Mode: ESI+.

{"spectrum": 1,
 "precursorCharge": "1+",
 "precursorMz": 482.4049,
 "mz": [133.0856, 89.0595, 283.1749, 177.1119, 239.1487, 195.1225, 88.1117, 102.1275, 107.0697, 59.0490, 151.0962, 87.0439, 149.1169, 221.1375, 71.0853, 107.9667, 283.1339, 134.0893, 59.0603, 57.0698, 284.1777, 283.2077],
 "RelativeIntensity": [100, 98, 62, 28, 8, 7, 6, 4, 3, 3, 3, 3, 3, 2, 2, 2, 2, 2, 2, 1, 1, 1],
 "ion": ["", "", "C12H27O7+", "", "C10H23O6+", "C8H19O5+", "", "", "", "", "", "", "", "", "", "", "", "", "", "", "", ""]}
Call: Ion C25H56NO7+, likely [M+NH4]+ of C25H52O7; structure open. Likely class: Organooxygen compounds. Elutes at 24.0 min. CE 30.
Structure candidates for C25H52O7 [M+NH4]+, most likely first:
CCCCCCCCCCCCCOCCOCCOCCOCCOCCOCCO: 0.28
CCCCCCCCCCCC(C)OCCOCCOCCOCCOCCOCCO (in silico): 0.06
something else: 0.66

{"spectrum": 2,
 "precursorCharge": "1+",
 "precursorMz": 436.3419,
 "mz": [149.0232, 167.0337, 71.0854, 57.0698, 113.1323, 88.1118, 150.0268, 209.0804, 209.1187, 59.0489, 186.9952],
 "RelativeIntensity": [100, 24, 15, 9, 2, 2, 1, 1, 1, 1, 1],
 "ion": ["C8H5O3+", "C8H7O4+", "C5H11+", "C4H9+", "", "", "", "", "", "", ""]}
Call: Ion C26H46NO4+, likely [M+NH4]+ of C26H42O4; structure open. Likely class: Benzene and substituted derivatives. Elutes at 24.1 min. CE 30.

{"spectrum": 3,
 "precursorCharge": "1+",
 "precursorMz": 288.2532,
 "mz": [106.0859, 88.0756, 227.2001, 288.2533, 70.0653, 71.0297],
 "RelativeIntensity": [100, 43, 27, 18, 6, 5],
 "ion": ["C4H12NO2+", "C4H10NO+", "C14H27O2+ (loss of C2H7NO)", "C16H34NO3+ precursor", "C4H8N+", ""]}
Call: [M+H]+ of C16H33NO3: Lauryl diethanolamide, CCCCCCCCCCCC(=O)N(CCO)CCO, or an isomer much like it. Likely class: Fatty Acyls. Elutes at 24.1 min. CE 30.
Structure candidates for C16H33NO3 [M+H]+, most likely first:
Lauryl diethanolamide, CCCCCCCCCCCC(=O)N(CCO)CCO: 0.16
something else: 0.84

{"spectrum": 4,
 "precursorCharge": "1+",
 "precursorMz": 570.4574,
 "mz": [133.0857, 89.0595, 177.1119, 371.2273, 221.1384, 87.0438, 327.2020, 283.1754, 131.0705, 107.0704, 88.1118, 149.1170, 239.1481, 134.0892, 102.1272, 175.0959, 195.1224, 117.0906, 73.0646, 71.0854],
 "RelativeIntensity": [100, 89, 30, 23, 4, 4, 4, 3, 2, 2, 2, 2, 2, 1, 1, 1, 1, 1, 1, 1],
 "ion": ["C6H13O3+", "C4H9O2+", "C8H17O4+", "C16H35O9+", "C10H21O5+", "", "", "", "", "", "", "", "", "", "", "", "", "", "", ""]}
Call: Ion C29H64NO9+, likely [M+NH4]+ of C29H60O9; structure open. Likely class: Organooxygen compounds. Elutes at 24.1 min. CE 30.
Structure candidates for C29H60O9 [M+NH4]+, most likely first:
CCCCCCCCCCCC(C)OCCOCCOCCOCCOCCOCCOCCOCCO: 0.26
CCCCCCCCCCCCCOCCOCCOCCOCCOCCOCCOCCOCCO: 0.14
CCCCCCCCCCC(CC)OCCOCCOCCOCCOCCOCCOCCOCCO (in silico): 0.04
CCCCCCC(CCCCCC)OCCOCCOCCOCCOCCOCCOCCOCCO (in silico): 0.03
something else: 0.53

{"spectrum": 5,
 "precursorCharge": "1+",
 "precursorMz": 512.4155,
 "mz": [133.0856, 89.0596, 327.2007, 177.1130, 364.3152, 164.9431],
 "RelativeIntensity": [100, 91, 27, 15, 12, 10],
 "ion": ["C6H13O3+", "C4H9O2+", "C14H31O8+", "", "", ""]}
Call: Ion C26H58NO8+, likely [M+NH4]+ of C26H54O8; structure open. Likely class: Organooxygen compounds. Elutes at 24.1 min. CE 30.
Structure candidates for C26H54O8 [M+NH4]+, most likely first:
Dodecylheptaglycol, CCCCCCCCCCCCOCCOCCOCCOCCOCCOCCOCCO: 0.30
CCCCCCCCCCC(C)OCCOCCOCCOCCOCCOCCOCCO (in silico): 0.05
something else: 0.65

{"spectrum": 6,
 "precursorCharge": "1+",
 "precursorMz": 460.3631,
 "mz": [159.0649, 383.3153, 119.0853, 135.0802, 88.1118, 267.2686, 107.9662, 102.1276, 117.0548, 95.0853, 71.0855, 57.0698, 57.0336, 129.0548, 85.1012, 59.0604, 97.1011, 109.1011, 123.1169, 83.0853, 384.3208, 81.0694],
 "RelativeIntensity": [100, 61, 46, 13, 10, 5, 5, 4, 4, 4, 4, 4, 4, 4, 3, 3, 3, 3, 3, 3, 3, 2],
 "ion": ["C7H11O4+", "C23H43O4+ (loss of C2H7NO2)", "C9H11+", "C9H11O+", "", "C18H35O+", "", "", "C5H9O3+", "", "", "", "", "", "", "", "", "", "", "", "", ""]}
Call: Composition C25H50NO6+; not identified further. Likely class: Glycerolipids. Elutes at 24.1 min. CE 30.

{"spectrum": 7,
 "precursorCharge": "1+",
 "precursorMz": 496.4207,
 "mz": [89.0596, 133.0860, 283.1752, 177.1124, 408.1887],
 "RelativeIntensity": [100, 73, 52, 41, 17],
 "ion": ["", "", "C12H27O7+", "", ""]}
Call: Ion C26H58NO7+, likely [M+NH4]+ of C26H54O7; structure open. Likely class: Organooxygen compounds. Elutes at 24.1 min. CE 30.
Structure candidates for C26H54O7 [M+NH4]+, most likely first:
3,6,9,12,15,18-Hexaoxadotriacontan-1-ol, CCCCCCCCCCCCCCOCCOCCOCCOCCOCCOCCO: 0.30
CCCCCCCCCCCCC(C)OCCOCCOCCOCCOCCOCCO (in silico): 0.07
something else: 0.63

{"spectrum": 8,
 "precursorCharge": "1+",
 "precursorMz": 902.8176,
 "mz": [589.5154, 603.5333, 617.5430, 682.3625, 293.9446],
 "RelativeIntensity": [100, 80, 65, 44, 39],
 "ion": ["", "C39H71O4+", "", "", ""]}
Call: triacylglycerol; TG 54:3; C57H104O6; [M+NH4]+. Elutes at 24.1 min. CE 30.

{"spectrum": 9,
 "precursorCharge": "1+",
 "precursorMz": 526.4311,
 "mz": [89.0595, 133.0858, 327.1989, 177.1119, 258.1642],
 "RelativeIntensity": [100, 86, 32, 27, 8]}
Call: Ion C27H60NO8+, likely [M+NH4]+ of C27H56O8; structure open. Likely class: Organooxygen compounds. Elutes at 24.1 min. CE 30.
Structure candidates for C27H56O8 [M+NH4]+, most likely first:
CCCCCCCCCCCCCOCCOCCOCCOCCOCCOCCOCCO: 0.19
CCCCCCCCCCCC(C)OCCOCCOCCOCCOCCOCCOCCO (in silico): 0.10
something else: 0.71

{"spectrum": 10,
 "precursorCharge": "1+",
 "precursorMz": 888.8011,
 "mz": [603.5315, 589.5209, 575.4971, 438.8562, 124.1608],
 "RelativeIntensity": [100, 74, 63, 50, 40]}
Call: Level 3: TG 53:3 | C56H102O6 | [M+NH4]+. Elutes at 24.1 min. CE 30.

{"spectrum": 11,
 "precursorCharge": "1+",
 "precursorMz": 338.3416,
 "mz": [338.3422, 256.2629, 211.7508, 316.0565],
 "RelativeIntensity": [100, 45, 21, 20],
 "ion": ["C22H44NO+ precursor", "C16H34NO+ (loss of C6H10)", "", ""]}
Call: Composition C22H44NO+; not identified further. Elutes at 24.1 min. CE 30.

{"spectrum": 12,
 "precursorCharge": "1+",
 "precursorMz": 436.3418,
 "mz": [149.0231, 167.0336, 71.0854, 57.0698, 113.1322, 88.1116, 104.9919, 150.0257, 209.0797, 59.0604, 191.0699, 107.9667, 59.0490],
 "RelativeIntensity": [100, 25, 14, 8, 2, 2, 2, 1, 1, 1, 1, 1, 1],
 "ion": ["C8H5O3+", "C8H7O4+", "C5H11+", "C4H9+", "", "", "", "", "", "", "", "", ""]}
Call: Ion C26H46NO4+, likely [M+NH4]+ of C26H42O4; structure open. Likely class: Benzene and substituted derivatives. Elutes at 24.1 min. CE 30.

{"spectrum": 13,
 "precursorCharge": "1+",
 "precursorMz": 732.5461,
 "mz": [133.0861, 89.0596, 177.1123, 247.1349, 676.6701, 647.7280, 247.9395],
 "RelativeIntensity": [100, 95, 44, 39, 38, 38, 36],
 "ion": ["C6H13O3+", "C4H9O2+", "C8H17O4+", "C18H17N+•", "", "", ""]}
Call: Composition C36H78NO13+; not identified further. Likely class: Organooxygen compounds. Elutes at 24.2 min. CE 30.

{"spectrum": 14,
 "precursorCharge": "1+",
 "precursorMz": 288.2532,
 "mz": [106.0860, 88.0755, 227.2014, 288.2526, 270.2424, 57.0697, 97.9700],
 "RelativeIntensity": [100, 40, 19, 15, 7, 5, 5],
 "ion": ["C4H12NO2+", "C4H10NO+", "", "C16H34NO3+ precursor", "C16H32NO2+ (loss of H2O)", "C4H9+", ""]}
Call: [M+H]+ of C16H33NO3: Lauryl diethanolamide, CCCCCCCCCCCC(=O)N(CCO)CCO, or an isomer much like it. Likely class: Fatty Acyls. Elutes at 24.2 min. CE 30.
Structure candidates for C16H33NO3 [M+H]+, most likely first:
Lauryl diethanolamide, CCCCCCCCCCCC(=O)N(CCO)CCO: 0.16
something else: 0.84

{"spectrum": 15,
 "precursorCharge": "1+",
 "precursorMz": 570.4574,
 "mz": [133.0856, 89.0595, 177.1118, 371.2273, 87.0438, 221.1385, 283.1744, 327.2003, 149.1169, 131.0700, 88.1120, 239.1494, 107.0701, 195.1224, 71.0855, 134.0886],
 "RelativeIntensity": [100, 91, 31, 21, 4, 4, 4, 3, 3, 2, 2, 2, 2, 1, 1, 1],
 "ion": ["C6H13O3+", "C4H9O2+", "C8H17O4+", "C16H35O9+", "C4H7O2+", "", "", "", "", "", "", "", "", "", "", ""]}
Call: Ion C29H64NO9+, likely [M+NH4]+ of C29H60O9; structure open. Likely class: Organooxygen compounds. Elutes at 24.2 min. CE 30.
Structure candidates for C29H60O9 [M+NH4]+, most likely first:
CCCCCCCCCCCC(C)OCCOCCOCCOCCOCCOCCOCCOCCO: 0.26
CCCCCCCCCCCCCOCCOCCOCCOCCOCCOCCOCCOCCO: 0.14
CCCCCCCCCCC(CC)OCCOCCOCCOCCOCCOCCOCCOCCO (in silico): 0.04
CCCCCCC(CCCCCC)OCCOCCOCCOCCOCCOCCOCCOCCO (in silico): 0.03
something else: 0.53

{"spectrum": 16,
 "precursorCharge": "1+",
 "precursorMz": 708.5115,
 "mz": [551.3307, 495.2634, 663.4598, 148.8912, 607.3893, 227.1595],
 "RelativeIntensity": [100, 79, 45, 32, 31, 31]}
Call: Unassigned. Elutes at 24.2 min. CE 30.

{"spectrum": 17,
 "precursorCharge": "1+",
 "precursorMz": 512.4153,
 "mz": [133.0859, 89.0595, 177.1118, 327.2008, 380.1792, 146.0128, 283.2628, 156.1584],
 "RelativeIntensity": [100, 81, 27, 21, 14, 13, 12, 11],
 "ion": ["C6H13O3+", "C4H9O2+", "C8H17O4+", "C14H31O8+", "", "", "", ""]}
Call: Ion C26H58NO8+, likely [M+NH4]+ of C26H54O8; structure open. Elutes at 24.2 min. CE 30.
Structure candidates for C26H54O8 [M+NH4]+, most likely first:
Dodecylheptaglycol, CCCCCCCCCCCCOCCOCCOCCOCCOCCOCCOCCO: 0.30
CCCCCCCCCCC(C)OCCOCCOCCOCCOCCOCCOCCO (in silico): 0.05
something else: 0.65

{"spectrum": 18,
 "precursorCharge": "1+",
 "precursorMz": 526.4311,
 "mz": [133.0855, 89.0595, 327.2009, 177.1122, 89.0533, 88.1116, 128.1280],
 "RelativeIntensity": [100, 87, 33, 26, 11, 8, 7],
 "ion": ["", "", "C14H31O8+", "", "", "", ""]}
Call: Ion C27H60NO8+, likely [M+NH4]+ of C27H56O8; structure open. Elutes at 24.2 min. CE 30.
Structure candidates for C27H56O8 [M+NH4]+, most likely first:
CCCCCCCCCCCCCOCCOCCOCCOCCOCCOCCOCCO: 0.19
CCCCCCCCCCCC(C)OCCOCCOCCOCCOCCOCCOCCO (in silico): 0.10
something else: 0.71

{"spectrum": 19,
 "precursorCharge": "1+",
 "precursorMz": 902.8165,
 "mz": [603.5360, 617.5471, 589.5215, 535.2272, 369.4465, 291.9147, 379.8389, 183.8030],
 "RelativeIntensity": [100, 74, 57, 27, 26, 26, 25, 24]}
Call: [M+NH4]+ of TG 54:3, C57H104O6 (rule-based lipid annotation). Elutes at 24.2 min. CE 30.

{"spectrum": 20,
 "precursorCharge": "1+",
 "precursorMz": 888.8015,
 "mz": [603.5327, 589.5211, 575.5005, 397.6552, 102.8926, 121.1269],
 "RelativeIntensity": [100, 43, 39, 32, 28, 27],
 "ion": ["C39H71O4+", "", "C37H67O4+", "", "", ""]}
Call: triacylglycerol; TG 53:3; C56H102O6; [M+NH4]+. Elutes at 24.2 min. CE 30.

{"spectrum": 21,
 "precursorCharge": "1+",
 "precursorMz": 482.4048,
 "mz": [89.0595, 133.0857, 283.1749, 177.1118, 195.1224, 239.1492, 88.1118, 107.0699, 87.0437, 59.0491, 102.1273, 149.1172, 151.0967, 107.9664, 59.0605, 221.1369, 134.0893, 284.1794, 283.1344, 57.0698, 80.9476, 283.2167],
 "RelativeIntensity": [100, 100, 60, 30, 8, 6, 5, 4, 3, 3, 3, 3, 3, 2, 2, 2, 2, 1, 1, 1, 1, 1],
 "ion": ["", "", "C12H27O7+", "", "C8H19O5+", "C10H23O6+", "", "", "", "", "", "", "", "", "", "", "", "", "", "", "", ""]}
Call: Ion C25H56NO7+, likely [M+NH4]+ of C25H52O7; structure open. Likely class: Organooxygen compounds. Elutes at 24.2 min. CE 30.
Structure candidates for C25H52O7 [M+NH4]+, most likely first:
CCCCCCCCCCCCCOCCOCCOCCOCCOCCOCCO: 0.28
CCCCCCCCCCCC(C)OCCOCCOCCOCCOCCOCCO (in silico): 0.06
something else: 0.66

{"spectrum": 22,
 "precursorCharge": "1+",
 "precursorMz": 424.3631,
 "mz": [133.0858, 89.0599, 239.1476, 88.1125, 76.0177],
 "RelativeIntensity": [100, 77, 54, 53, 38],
 "ion": ["", "", "C10H23O6+", "", ""]}
Call: Composition C22H50NO6+; not identified further. Elutes at 24.2 min. CE 30.

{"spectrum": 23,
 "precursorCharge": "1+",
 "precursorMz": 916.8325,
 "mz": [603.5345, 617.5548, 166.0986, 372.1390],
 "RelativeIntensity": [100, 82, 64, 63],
 "ion": ["C39H71O4+", "", "C10H14O2+•", ""]}
Call: Ion C58H110NO6+, likely [M+NH4]+ of C58H106O6; structure open. Likely class: Glycerolipids. Elutes at 24.2 min. CE 30.

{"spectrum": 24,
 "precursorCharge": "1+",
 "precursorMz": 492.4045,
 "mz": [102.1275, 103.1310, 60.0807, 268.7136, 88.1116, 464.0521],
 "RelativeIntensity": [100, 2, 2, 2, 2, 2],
 "ion": ["C6H16N+", "", "", "", "", ""]}
Call: Best ion formula, uncertain: C30H54NO4+. Elutes at 24.2 min. CE 30.

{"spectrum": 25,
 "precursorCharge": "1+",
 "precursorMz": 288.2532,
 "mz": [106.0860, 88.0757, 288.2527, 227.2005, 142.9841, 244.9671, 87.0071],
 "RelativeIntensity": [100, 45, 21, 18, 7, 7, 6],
 "ion": ["C4H12NO2+", "C4H10NO+", "C16H34NO3+ precursor", "C14H27O2+ (loss of C2H7NO)", "", "", "C3H3O3+"]}
Call: [M+H]+ of C16H33NO3: Lauryl diethanolamide, CCCCCCCCCCCC(=O)N(CCO)CCO, or an isomer much like it. Likely class: Fatty Acyls. Elutes at 24.3 min. CE 30.
Structure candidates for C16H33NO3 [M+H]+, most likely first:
Lauryl diethanolamide, CCCCCCCCCCCC(=O)N(CCO)CCO: 0.16
something else: 0.84

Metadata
Organism or sample type: Caenorhabditis elegans
Acquired on: Thermo Orbitrap ID-X Tribrid
This injection: medium: NGM plates with OP50, 51 mM NaCl; method: positive mode lipidomics, C18; time: day 1 adult; material: whole worms (day 1 adults); genotype: wild type; sample source: C.Elegans tissue
Data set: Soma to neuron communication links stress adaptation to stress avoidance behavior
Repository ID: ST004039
